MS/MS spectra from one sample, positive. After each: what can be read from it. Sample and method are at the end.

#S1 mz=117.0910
115.0541 <5>, 100.0391 <9>, 99.0439 <10>, 85.0284 <5>, 84.9595 <17>, 72.0807 <15>, 72.0442 <18>, 71.0492 <13> "C4H7O+ loss of C2H6O", 59.0493 <100> "C3H7O+ loss of C3H6O", 57.0337 <10> "C3H5O+ loss of C3H8O"
Assignment: Composition C6H13O2+; not identified further. Retention time: 3.9 min.

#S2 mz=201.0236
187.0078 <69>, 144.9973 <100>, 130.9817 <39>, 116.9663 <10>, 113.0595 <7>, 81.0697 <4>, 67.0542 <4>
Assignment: No annotation. Retention time: 4.5 min.

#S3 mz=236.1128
171.1199 <10>, 159.0650 <100> "C7H11O4+ loss of C2H7NO2", 135.0836 <8>, 133.1039 <13>, 105.0730 <14>, 104.0705 <64>, 86.0964 <19>, 57.0701 <8> "C4H9+", 57.0336 <12> "C3H5O+", 56.0496 <24>
Assignment: Composition C9H18NO6+; not identified further. Retention time: 5.2 min.

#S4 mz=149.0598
149.0596 <77> "precursor", 121.0281 <11> "C7H5O2+ loss of C2H4", 105.0334 <100> "C7H5O+ loss of C2H4O", 95.0492 <9> "C6H7O+ loss of C3H2O", 90.9475 <10>, 88.0756 <29>, 84.9593 <6>, 81.0447 <6>, 71.0729 <21>, 65.0387 <10> "C5H5+ loss of C4H4O2"
Assignment: Ion C9H9O2+, likely [M+H]+ of C9H8O2; structure open. Retention time: 5.9 min.
Ranked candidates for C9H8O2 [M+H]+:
Vinyl benzoate, C=COC(=O)c1ccccc1, p=0.38
5,6-didehydro-3,4a-dihydro-2H-cyclohepta[b][1,4]dioxine, C1#CC2OCCOC2=CC=C1, p=0.16
none of these, p=0.46

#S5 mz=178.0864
134.0711 <5>, 132.0807 <100> "C9H10N+ loss of CH2O2", 130.0651 <17> "C9H8N+ loss of CH4O2", 120.0804 <7> "C8H10N+ loss of C2H2O2", 119.9749 <9>, 119.0491 <7> "C8H7O+ loss of C2H5NO", 118.9674 <11>, 117.0574 <5>, 105.0696 <16> "C8H9+ loss of C2H3NO2", 88.0214 <17>
Assignment: Ion C10H12NO2+, likely [M+H]+ of C10H11NO2; structure open. Retention time: 5.9 min.
Ranked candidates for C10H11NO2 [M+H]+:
1,2,3,4-Tetrahydroisoquinoline-3-carboxylic acid, O=C(O)C1Cc2ccccc2CN1, p=0.37
[(3S)-1,2,3,4-tetrahydroisoquinolin-3-yl] formate, O=COC1Cc2ccccc2CN1, p=0.03
none of these, p=0.60

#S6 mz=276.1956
276.1957 <24> "precursor", 234.1849 <100> "C15H24NO+ loss of C2H2O", 233.1897 <12> "C16H25O+ loss of HNCO", 217.1582 <7> "C15H21O+ loss of C2H5NO", 178.1226 <9> "C11H16NO+ loss of C6H10O", 177.1272 <9> "C12H17O+ loss of C5H9NO", 161.0958 <6> "C11H13O+", 57.0701 <27> "C4H9+"
Assignment: Composition C17H26NO2+; not identified further. Retention time: 6.7 min.

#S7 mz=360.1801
227.1277 <6> "C12H19O4+", 199.1328 <5> "C11H19O3+", 168.0776 <4>, 163.0751 <100> "C10H11O2+", 105.9597 <4>, 105.0334 <91> "C7H5O+", 95.0487 <4> "C6H7O+", 91.0624 <6>, 73.9275 <4>, 57.0701 <20> "C4H9+"
Assignment: Composition C20H26NO5+; not identified further. Retention time: 7.7 min.

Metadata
MS platform: Q Exactive
Run type: blank
Title: BAAT knockout mouse metabolome
